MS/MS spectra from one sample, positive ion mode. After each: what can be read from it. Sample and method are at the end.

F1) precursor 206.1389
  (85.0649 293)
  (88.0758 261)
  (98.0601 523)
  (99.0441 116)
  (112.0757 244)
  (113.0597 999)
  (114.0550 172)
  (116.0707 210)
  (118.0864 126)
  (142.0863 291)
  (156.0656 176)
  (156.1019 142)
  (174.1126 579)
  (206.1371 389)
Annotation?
Ion C9H20NO4+, likely [M+H]+ of C9H19NO4; structure open. (p = 0.73). Eluted at 1.0 min.
Assigned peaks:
  85.0649 C5H9O+ loss of C4H11NO3
  88.0758 C4H10NO+ loss of C5H10O3
  98.0601 C5H8NO+ loss of C4H12O3
  99.0441 C5H7O2+ loss of C4H13NO2
  112.0757 C6H10NO+ loss of C3H10O3
  113.0597 C6H9O2+ loss of C3H11NO2
  116.0707 C5H10NO2+ loss of C4H10O2
  118.0864 C5H12NO2+ loss of C4H8O2
  142.0863 C7H12NO2+ loss of C2H8O2
  156.1019 C8H14NO2+ loss of CH6O2
  174.1126 C8H16NO3+ loss of CH4O
  206.1371 precursor

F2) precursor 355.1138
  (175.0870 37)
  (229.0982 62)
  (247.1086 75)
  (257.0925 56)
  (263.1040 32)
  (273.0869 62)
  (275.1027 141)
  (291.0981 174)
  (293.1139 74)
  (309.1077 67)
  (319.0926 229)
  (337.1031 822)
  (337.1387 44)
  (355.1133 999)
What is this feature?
Ion C15H19N2O8+, likely [M+H]+ of C15H18N2O8; structure open. (p = 0.88). Eluted at 1.0 min.
Ranked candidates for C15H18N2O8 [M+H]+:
  O=C(O)CCCC(NC=CC1=CC(C(=O)O)=NC(C(=O)O)C1)C(=O)O (in silico): 8%
  Nc1c(CC(=O)O)c(N)c(CC(=O)O)c(CC(=O)O)c1CCC(=O)O: 4%
  Nc1c(CCC(=O)O)c(CC(=O)O)c(N)c(CC(=O)O)c1CC(=O)O: 3%
  other: 85%
Assigned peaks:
  175.0870 C10H11N2O+ loss of C5H8O7
  229.0982 C13H13N2O2+ loss of C2H6O6
  247.1086 C13H15N2O3+ loss of C2H4O5
  257.0925 C14H13N2O3+ loss of CH6O5
  273.0869 C14H13N2O4+ loss of CH6O4
  275.1027 C14H15N2O4+ loss of CH4O4
  291.0981 C14H15N2O5+ loss of CH2O2 + H2O
  293.1139 C14H17N2O5+ loss of CH2O3
  309.1077 C14H17N2O6+ loss of CH2O2
  319.0926 C15H15N2O6+ loss of 2 H2O
  337.1031 C15H17N2O7+ loss of H2O
  355.1133 precursor

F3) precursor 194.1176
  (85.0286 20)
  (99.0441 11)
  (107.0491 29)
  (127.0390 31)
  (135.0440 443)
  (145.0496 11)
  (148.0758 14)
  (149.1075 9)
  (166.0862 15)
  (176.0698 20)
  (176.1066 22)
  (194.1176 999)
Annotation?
The ion is C11H16NO2+. (p = 1.00). Eluted at 1.0 min.
Assigned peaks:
  85.0286 C4H5O2+ loss of C7H11N
  107.0491 C7H7O+ loss of C4H9NO
  135.0440 C8H7O2+ loss of C3H9N
  176.1066 C11H14NO+ loss of H2O
  194.1176 precursor

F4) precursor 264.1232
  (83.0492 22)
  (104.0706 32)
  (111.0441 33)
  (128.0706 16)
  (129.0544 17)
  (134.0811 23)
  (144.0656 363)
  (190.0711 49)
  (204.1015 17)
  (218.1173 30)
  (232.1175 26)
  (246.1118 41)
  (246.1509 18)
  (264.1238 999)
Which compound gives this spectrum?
The ion is C14H18NO4+. (p = 1.00). Eluted at 1.2 min.
Assigned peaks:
  83.0492 C5H7O+ loss of C9H11NO3
  104.0706 C4H10NO2+ loss of C10H8O2
  111.0441 C6H7O2+ loss of C8H11NO2
  128.0706 C6H10NO2+ loss of C8H8O2
  129.0544 C6H9O3+ loss of C8H9NO
  134.0811 C5H12NO3+ loss of C9H6O
  144.0656 C6H10NO3+ loss of C8H8O
  204.1015 C12H14NO2+ loss of C2H4O2
  218.1173 C13H16NO2+ loss of CH2O2
  246.1118 C14H16NO3+ loss of H2O
  264.1238 precursor

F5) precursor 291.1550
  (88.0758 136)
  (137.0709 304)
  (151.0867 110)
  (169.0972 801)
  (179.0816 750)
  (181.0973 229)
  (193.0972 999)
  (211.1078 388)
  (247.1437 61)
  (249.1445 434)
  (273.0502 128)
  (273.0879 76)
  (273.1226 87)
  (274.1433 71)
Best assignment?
Ion C12H23N2O6+, likely [M+H]+ of C12H22N2O6; structure open. (p = 0.95). Eluted at 1.2 min.
Assigned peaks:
  88.0758 C4H10NO+
  137.0709 C7H9N2O+ loss of C5H14O5
  151.0867 C8H11N2O+ loss of C4H12O5
  169.0972 C8H13N2O2+ loss of C4H10O4
  179.0816 C9H11N2O2+ loss of C3H12O4
  181.0973 C9H13N2O2+ loss of C3H10O4
  193.0972 C10H13N2O2+ loss of C2H10O4
  211.1078 C10H15N2O3+ loss of C2H8O3
  249.1445 C10H21N2O5+ loss of C2H2O

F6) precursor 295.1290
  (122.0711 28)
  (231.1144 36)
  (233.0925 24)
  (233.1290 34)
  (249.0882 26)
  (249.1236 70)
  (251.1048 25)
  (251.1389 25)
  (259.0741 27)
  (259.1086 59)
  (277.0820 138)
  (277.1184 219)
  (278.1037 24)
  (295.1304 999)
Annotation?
The ion is C14H19N2O5+. (p = 1.00). Eluted at 1.2 min.
Assigned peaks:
  233.0925 C12H13N2O3+ loss of C2H6O2
  233.1290 C13H17N2O2+ loss of CH2O3
  249.1236 C13H17N2O3+ loss of CH2O2
  251.1389 C13H19N2O3+ loss of CO2
  259.1086 C14H15N2O3+ loss of 2 H2O
  277.1184 C14H17N2O4+ loss of H2O
  295.1304 precursor

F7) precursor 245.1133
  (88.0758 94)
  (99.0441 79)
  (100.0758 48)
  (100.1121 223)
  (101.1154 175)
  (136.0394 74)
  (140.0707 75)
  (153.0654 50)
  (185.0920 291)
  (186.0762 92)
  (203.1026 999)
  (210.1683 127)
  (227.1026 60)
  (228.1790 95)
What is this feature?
The ion is C10H17N2O5+. Class: Carboxylic acids and derivatives. (p = 1.00). Eluted at 1.3 min.
Assigned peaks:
  88.0758 C4H10NO+ loss of C6H7NO4
  99.0441 C5H7O2+ loss of C5H10N2O3
  100.0758 C5H10NO+ loss of C5H7NO4
  100.1121 C6H14N+ loss of C4H3NO5
  136.0394 C7H6NO2+ loss of C3H11NO3
  140.0707 C7H10NO2+ loss of C3H7NO3
  153.0654 C7H9N2O2+ loss of C3H8O3
  185.0920 C8H13N2O3+ loss of C2H4O2
  186.0762 C8H12NO4+ loss of C2H5NO
  203.1026 C8H15N2O4+ loss of C2H2O
  227.1026 C10H15N2O4+ loss of H2O

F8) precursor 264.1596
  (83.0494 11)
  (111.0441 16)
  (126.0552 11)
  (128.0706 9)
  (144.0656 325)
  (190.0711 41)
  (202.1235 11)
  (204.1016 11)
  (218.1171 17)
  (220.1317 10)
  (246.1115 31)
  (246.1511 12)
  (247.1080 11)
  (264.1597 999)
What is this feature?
The ion is C15H22NO3+. (p = 0.94). Eluted at 1.3 min.
Assigned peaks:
  111.0441 C6H7O2+ loss of C9H15NO
  144.0656 C6H10NO3+ loss of C9H12
  218.1171 C13H16NO2+ loss of C2H6O
  264.1597 precursor

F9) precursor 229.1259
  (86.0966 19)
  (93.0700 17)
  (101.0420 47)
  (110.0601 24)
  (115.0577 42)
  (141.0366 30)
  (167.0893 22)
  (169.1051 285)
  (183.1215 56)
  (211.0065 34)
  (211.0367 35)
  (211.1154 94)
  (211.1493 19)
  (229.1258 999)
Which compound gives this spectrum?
The ion is C12H21O2S+. (p = 0.99). Eluted at 1.4 min.
Assigned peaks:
  93.0700 C7H9+ loss of C5H12O2S
  101.0420 C5H9S+ loss of C7H12O2
  115.0577 C6H11S+ loss of C6H10O2
  141.0366 C7H9OS+ loss of C5H12O
  167.0893 C10H15S+ loss of C2H6O2
  169.1051 C10H17S+ loss of C2H4O2
  211.1154 C12H19OS+ loss of H2O
  229.1258 precursor

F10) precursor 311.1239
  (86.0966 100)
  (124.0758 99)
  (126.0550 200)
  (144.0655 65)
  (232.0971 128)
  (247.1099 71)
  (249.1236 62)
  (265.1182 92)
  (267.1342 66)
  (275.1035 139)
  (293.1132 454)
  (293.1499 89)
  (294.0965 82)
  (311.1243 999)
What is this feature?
Ion C14H19N2O6+, likely [M+H]+ of C14H18N2O6; structure open. Class: Carboxylic acids and derivatives. (p = 0.75). Eluted at 1.5 min.
Assigned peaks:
  86.0966 C5H12N+
  124.0758 C7H10NO+ loss of C7H9NO5
  126.0550 C6H8NO2+ loss of C8H11NO4
  144.0655 C6H10NO3+ loss of C8H9NO3
  232.0971 C13H14NO3+ loss of CH5NO3
  249.1236 C13H17N2O3+ loss of CH2O3
  265.1182 C13H17N2O4+ loss of CH2O2
  267.1342 C13H19N2O4+ loss of CO2
  275.1035 C14H15N2O4+ loss of 2 H2O
  293.1132 C14H17N2O5+ loss of H2O
  294.0965 C14H16NO6+ loss of NH3
  311.1243 precursor

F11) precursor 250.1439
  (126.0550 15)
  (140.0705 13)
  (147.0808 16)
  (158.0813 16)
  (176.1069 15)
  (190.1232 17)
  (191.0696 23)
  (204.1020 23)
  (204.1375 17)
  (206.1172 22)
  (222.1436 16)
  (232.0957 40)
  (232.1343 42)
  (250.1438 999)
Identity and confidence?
The ion is C14H20NO3+. (p = 1.00). Eluted at 1.6 min.
Assigned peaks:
  126.0550 C6H8NO2+ loss of C8H12O
  140.0705 C7H10NO2+ loss of C7H10O
  147.0808 C10H11O+ loss of C4H9NO2
  158.0813 C7H12NO3+ loss of C7H8
  176.1069 C11H14NO+ loss of C3H6O2
  190.1232 C12H16NO+ loss of C2H4O2
  191.0696 C11H11O3+ loss of C3H9N
  204.1020 C12H14NO2+ loss of C2H6O
  204.1375 C13H18NO+ loss of CH2O2
  206.1172 C12H16NO2+ loss of C2H4O
  232.1343 C14H18NO2+ loss of H2O
  250.1438 precursor

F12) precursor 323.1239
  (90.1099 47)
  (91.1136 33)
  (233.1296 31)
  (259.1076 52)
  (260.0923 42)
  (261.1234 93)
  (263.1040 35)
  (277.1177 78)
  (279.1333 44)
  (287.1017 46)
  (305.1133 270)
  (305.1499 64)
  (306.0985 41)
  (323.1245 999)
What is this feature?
The ion is C15H19N2O6+. (p = 0.99). Eluted at 1.6 min.
Assigned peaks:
  259.1076 C14H15N2O3+ loss of CH2O2 + H2O
  260.0923 C14H14NO4+ loss of CH5NO2
  261.1234 C14H17N2O3+ loss of CH2O3
  277.1177 C14H17N2O4+ loss of CH2O2
  279.1333 C14H19N2O4+ loss of CO2
  305.1133 C15H17N2O5+ loss of H2O
  306.0985 C15H16NO6+ loss of NH3
  323.1245 precursor

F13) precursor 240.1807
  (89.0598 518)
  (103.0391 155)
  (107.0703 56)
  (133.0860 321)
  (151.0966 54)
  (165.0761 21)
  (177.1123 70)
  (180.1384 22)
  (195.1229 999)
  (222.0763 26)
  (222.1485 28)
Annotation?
Ion C10H26NO5+, likely [M+NH4]+ of C10H22O5; structure open. Class: Organooxygen compounds. (p = 0.94). Eluted at 1.8 min.
Ranked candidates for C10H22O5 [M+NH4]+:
  3,6,9,12-Tetraoxatetradecan-1-ol, CCOCCOCCOCCOCCO: 43%
  other: 57%
Assigned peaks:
  89.0598 C4H9O2+ loss of C6H17NO3
  103.0391 C4H7O3+ loss of C6H19NO2
  107.0703 C4H11O3+ loss of C6H15NO2
  151.0966 C6H15O4+ loss of C4H11NO
  177.1123 C8H17O4+ loss of C2H9NO
  195.1229 C8H19O5+ loss of C2H7N

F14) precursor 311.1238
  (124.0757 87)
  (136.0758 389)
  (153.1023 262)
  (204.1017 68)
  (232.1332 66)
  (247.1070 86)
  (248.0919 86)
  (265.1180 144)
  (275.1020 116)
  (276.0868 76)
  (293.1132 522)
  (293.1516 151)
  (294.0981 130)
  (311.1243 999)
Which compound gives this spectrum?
Ion C14H19N2O6+, likely [M+H]+ of C14H18N2O6; structure open. (p = 0.74). Eluted at 1.8 min.
Assigned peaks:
  124.0757 C7H10NO+ loss of C7H9NO5
  136.0758 C8H10NO+ loss of C6H9NO5
  153.1023 C8H13N2O+ loss of C6H6O5
  204.1017 C12H14NO2+ loss of C2H5NO4
  247.1070 C13H15N2O3+ loss of CH2O2 + H2O
  248.0919 C13H14NO4+ loss of CH5NO2
  265.1180 C13H17N2O4+ loss of CH2O2
  275.1020 C14H15N2O4+ loss of 2 H2O
  276.0868 C14H14NO5+ loss of H2O + NH3
  293.1132 C14H17N2O5+ loss of H2O
  294.0981 C14H16NO6+ loss of NH3
  311.1243 precursor

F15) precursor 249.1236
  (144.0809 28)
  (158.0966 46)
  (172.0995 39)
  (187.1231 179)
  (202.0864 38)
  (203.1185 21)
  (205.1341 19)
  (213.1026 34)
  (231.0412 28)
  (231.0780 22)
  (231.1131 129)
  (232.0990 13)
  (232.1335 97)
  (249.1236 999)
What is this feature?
Ion C13H17N2O3+, likely [M+H]+ of C13H16N2O3; structure open. (p = 0.90). Eluted at 1.9 min.
Assigned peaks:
  144.0809 C10H10N+ loss of C3H7NO3
  158.0966 C11H12N+ loss of C2H5NO3
  172.0995 C11H12N2+•
  187.1231 C12H15N2+ loss of CH2O3
  202.0864 C12H12NO2+ loss of CH5NO
  203.1185 C12H15N2O+ loss of CH2O2
  205.1341 C12H17N2O+ loss of CO2
  213.1026 C13H13N2O+ loss of 2 H2O
  231.1131 C13H15N2O2+ loss of H2O
  249.1236 precursor

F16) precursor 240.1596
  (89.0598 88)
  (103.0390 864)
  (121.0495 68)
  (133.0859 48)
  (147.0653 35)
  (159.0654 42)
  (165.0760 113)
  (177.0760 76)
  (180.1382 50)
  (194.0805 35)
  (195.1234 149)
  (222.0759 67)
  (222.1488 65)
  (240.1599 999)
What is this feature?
The ion is C13H22NO3+. (p = 0.99). Eluted at 1.9 min.
Assigned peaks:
  103.0390 C4H7O3+ loss of C9H15N
  180.1382 C11H18NO+ loss of C2H4O2
  222.1488 C13H20NO2+ loss of H2O
  240.1599 precursor

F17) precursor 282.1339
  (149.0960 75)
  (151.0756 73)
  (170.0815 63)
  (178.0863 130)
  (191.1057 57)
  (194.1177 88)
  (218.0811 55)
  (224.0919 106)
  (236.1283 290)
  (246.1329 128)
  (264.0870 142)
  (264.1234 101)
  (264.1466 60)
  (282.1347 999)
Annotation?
Ion C14H20NO5+, likely [M+H]+ of C14H19NO5; structure open. (p = 0.93). Eluted at 2.0 min.
Assigned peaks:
  149.0960 C10H13O+ loss of C4H7NO4
  151.0756 C9H11O2+ loss of C5H9NO3
  170.0815 C8H12NO3+ loss of C6H8O2
  178.0863 C10H12NO2+ loss of C4H8O3
  194.1177 C11H16NO2+ loss of C3H4O3
  218.0811 C12H12NO3+ loss of C2H8O2
  224.0919 C11H14NO4+ loss of C3H6O
  236.1283 C13H18NO3+ loss of CH2O2
  264.1234 C14H18NO4+ loss of H2O
  282.1347 precursor

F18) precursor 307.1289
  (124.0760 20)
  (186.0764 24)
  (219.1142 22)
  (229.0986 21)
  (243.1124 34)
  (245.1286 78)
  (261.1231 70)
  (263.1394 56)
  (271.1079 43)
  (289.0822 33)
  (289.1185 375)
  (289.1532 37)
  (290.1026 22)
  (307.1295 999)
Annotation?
The ion is C15H19N2O5+. (p = 0.99). Eluted at 2.0 min.
Assigned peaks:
  124.0760 C7H10NO+ loss of C8H9NO4
  186.0764 C8H12NO4+ loss of C7H7NO
  243.1124 C14H15N2O2+ loss of CH2O2 + H2O
  245.1286 C14H17N2O2+ loss of CH2O3
  261.1231 C14H17N2O3+ loss of CH2O2
  263.1394 C14H19N2O3+ loss of CO2
  271.1079 C15H15N2O3+ loss of 2 H2O
  289.1185 C15H17N2O4+ loss of H2O
  290.1026 C15H16NO5+ loss of NH3
  307.1295 precursor

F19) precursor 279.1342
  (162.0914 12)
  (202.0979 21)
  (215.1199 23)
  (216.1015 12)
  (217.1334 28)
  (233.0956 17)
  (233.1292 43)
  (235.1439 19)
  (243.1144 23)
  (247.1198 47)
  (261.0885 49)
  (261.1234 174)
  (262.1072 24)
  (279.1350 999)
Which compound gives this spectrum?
The ion is C14H19N2O4+. (p = 0.91). Eluted at 2.1 min.
Assigned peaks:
  162.0914 C10H12NO+ loss of C4H7NO3
  216.1015 C13H14NO2+ loss of CH5NO2
  217.1334 C13H17N2O+ loss of CH2O3
  233.1292 C13H17N2O2+ loss of CH2O2
  235.1439 C13H19N2O2+ loss of CO2
  261.1234 C14H17N2O3+ loss of H2O
  262.1072 C14H16NO4+ loss of NH3
  279.1350 precursor

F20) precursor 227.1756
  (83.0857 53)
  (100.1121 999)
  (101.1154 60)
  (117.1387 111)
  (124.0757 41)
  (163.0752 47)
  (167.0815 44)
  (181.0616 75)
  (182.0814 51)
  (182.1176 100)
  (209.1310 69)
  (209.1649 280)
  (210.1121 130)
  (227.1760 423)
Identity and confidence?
The ion is C12H23N2O2+. (p = 0.94). Eluted at 2.1 min.
Assigned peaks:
  83.0857 C6H11+ loss of C6H12N2O2
  100.1121 C6H14N+ loss of C6H9NO2
  117.1387 C6H17N2+ loss of C6H6O2
  124.0757 C7H10NO+ loss of C5H13NO
  182.1176 C10H16NO2+ loss of C2H7N
  209.1649 C12H21N2O+ loss of H2O
  227.1760 precursor

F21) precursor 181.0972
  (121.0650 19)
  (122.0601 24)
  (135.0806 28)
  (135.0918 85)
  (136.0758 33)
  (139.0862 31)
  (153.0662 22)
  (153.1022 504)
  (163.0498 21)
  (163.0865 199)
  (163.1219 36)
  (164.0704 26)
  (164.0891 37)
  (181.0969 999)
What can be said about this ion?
The ion is C9H13N2O2+. (p = 1.00). Eluted at 2.1 min.
Assigned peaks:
  122.0601 C7H8NO+ loss of C2H5NO
  135.0918 C8H11N2+ loss of CH2O2
  136.0758 C8H10NO+ loss of CH3NO
  139.0862 C7H11N2O+ loss of C2H2O
  153.0662 C7H9N2O2+ loss of C2H4
  153.1022 C8H13N2O+ loss of CO
  163.0865 C9H11N2O+ loss of H2O
  164.0704 C9H10NO2+ loss of NH3
  181.0969 precursor

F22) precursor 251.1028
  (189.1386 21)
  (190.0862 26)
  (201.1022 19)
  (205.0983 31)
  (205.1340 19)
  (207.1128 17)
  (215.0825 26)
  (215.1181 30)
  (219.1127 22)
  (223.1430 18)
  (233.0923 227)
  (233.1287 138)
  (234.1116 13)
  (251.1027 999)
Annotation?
The ion is C12H15N2O4+. (p = 0.97). Eluted at 2.2 min.
Assigned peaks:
  190.0862 C11H12NO2+ loss of CH3NO2
  205.0983 C11H13N2O2+ loss of CH2O2
  207.1128 C11H15N2O2+ loss of CO2
  215.0825 C12H11N2O2+ loss of 2 H2O
  233.0923 C12H13N2O3+ loss of H2O
  251.1027 precursor

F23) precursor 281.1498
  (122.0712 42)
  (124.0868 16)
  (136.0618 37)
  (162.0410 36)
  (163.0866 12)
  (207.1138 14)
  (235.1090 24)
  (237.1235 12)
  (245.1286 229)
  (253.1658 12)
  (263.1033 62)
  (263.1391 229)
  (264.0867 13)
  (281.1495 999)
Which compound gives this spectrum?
The ion is C14H21N2O4+. (p = 0.99). Eluted at 2.2 min.
Ranked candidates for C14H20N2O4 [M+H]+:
  NCCCC(NC(Cc1ccccc1)C(=O)O)C(=O)O: 15%
  2,5-bis(propylamino)terephthalic acid, CCCNc1cc(C(=O)O)c(NCCC)cc1C(=O)O: 9%
  other: 76%
Assigned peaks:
  163.0866 C9H11N2O+ loss of C5H10O3
  207.1138 C11H15N2O2+ loss of C3H6O2
  237.1235 C12H17N2O3+ loss of C2H4O
  245.1286 C14H17N2O2+ loss of 2 H2O
  263.1391 C14H19N2O3+ loss of H2O
  281.1495 precursor

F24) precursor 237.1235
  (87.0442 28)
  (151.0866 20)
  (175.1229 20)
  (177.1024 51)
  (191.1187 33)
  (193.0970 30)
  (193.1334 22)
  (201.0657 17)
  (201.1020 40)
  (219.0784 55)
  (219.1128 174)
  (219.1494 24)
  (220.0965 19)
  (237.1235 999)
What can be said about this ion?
The ion is C12H17N2O3+. (p = 0.99). Eluted at 2.3 min.
Assigned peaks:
  87.0442 C4H7O2+ loss of C8H10N2O
  151.0866 C8H11N2O+ loss of C4H6O2
  175.1229 C11H15N2+ loss of CH2O3
  177.1024 C10H13N2O+ loss of C2H4O2
  191.1187 C11H15N2O+ loss of CH2O2
  193.0970 C10H13N2O2+ loss of C2H4O
  193.1334 C11H17N2O+ loss of CO2
  201.1020 C12H13N2O+ loss of 2 H2O
  219.1128 C12H15N2O2+ loss of H2O
  220.0965 C12H14NO3+ loss of NH3
  237.1235 precursor

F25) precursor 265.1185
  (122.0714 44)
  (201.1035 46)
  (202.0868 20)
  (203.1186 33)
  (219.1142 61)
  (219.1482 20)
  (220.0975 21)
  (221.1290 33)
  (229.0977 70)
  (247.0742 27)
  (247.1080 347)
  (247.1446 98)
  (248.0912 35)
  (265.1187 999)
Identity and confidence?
The ion is C13H17N2O4+. (p = 1.00). Eluted at 2.3 min.
Assigned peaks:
  202.0868 C12H12NO2+ loss of CH5NO2
  203.1186 C12H15N2O+ loss of CH2O3
  220.0975 C12H14NO3+ loss of CH3NO
  221.1290 C12H17N2O2+ loss of CO2
  229.0977 C13H13N2O2+ loss of 2 H2O
  247.1080 C13H15N2O3+ loss of H2O
  248.0912 C13H14NO4+ loss of NH3
  265.1187 precursor

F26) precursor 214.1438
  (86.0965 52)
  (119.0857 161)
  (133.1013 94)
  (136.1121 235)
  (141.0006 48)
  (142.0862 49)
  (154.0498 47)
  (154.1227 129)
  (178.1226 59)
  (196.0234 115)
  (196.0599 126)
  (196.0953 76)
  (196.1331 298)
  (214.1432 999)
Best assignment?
The ion is C11H20NO3+. (p = 1.00). Eluted at 2.3 min.
Assigned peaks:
  86.0965 C5H12N+ loss of C6H8O3
  119.0857 C9H11+ loss of C2H9NO3
  133.1013 C10H13+ loss of CH7NO3
  136.1121 C9H14N+ loss of C2H6O3
  142.0862 C7H12NO2+ loss of C4H8O
  154.1227 C9H16NO+ loss of C2H4O2
  178.1226 C11H16NO+ loss of 2 H2O
  196.1331 C11H18NO2+ loss of H2O
  214.1432 precursor

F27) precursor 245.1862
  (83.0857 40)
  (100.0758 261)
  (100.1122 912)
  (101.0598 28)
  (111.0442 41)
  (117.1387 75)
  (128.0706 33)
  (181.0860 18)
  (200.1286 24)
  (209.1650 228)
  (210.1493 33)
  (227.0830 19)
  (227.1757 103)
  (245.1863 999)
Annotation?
Ion C12H25N2O3+, likely [M+H]+ of C12H24N2O3; structure open. (p = 0.96). Eluted at 2.3 min.
Ranked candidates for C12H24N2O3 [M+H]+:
  6-(6-aminohexylamino)-6-oxohexanoic acid, NCCCCCCNC(=O)CCCCC(=O)O (in silico): 22%
  other: 78%
Assigned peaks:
  83.0857 C6H11+ loss of C6H14N2O3
  100.0758 C5H10NO+ loss of C7H15NO2
  100.1122 C6H14N+ loss of C6H11NO3
  111.0442 C6H7O2+ loss of C6H18N2O
  117.1387 C6H17N2+ loss of C6H8O3
  209.1650 C12H21N2O+ loss of 2 H2O
  227.1757 C12H23N2O2+ loss of H2O
  245.1863 precursor

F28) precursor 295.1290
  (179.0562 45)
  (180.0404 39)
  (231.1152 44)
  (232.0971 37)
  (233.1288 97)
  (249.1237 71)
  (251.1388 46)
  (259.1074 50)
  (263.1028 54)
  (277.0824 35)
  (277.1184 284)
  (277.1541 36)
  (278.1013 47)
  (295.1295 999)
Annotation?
The ion is C14H19N2O5+. (p = 1.00). Eluted at 2.3 min.
Assigned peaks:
  232.0971 C13H14NO3+ loss of CH5NO2
  233.1288 C13H17N2O2+ loss of CH2O3
  249.1237 C13H17N2O3+ loss of CH2O2
  251.1388 C13H19N2O3+ loss of CO2
  259.1074 C14H15N2O3+ loss of 2 H2O
  263.1028 C13H15N2O4+ loss of CH4O
  277.1184 C14H17N2O4+ loss of H2O
  295.1295 precursor

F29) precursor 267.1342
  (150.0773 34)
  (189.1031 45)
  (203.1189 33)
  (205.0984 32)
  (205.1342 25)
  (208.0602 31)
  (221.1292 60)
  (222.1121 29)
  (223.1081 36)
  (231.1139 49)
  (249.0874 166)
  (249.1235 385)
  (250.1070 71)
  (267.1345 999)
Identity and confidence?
The ion is C13H19N2O4+. (p = 0.95). Eluted at 2.4 min.
Assigned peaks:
  189.1031 C11H13N2O+ loss of C2H6O3
  203.1189 C12H15N2O+ loss of CH2O2 + H2O
  205.1342 C12H17N2O+ loss of CH2O3
  208.0602 C10H10NO4+ loss of C3H9N
  221.1292 C12H17N2O2+ loss of CH2O2
  222.1121 C12H16NO3+ loss of CH3NO
  223.1081 C11H15N2O3+ loss of C2H4O
  231.1139 C13H15N2O2+ loss of 2 H2O
  249.1235 C13H17N2O3+ loss of H2O
  250.1070 C13H16NO4+ loss of NH3
  267.1345 precursor

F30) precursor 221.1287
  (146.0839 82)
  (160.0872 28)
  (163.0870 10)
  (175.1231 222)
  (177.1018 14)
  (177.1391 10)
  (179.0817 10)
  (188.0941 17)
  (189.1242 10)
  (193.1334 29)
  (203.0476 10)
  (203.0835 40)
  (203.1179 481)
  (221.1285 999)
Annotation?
The ion is C12H17N2O2+. (p = 1.00). Eluted at 2.4 min.
Assigned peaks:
  146.0839 C9H10N2+•
  175.1231 C11H15N2+ loss of CH2O2
  193.1334 C11H17N2O+ loss of CO
  203.1179 C12H15N2O+ loss of H2O
  221.1285 precursor

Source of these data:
Source given for the study: environmental samples
Mass spectrometer: Q Exactive
Study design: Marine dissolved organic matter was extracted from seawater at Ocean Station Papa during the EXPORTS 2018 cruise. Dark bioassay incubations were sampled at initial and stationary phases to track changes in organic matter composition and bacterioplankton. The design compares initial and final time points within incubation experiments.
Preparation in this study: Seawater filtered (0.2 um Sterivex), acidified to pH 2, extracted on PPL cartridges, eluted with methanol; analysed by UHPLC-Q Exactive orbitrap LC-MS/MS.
Material: seawater dissolved organic matter extract
Extract: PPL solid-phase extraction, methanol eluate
Setting: dark incubation experiment
Dataset: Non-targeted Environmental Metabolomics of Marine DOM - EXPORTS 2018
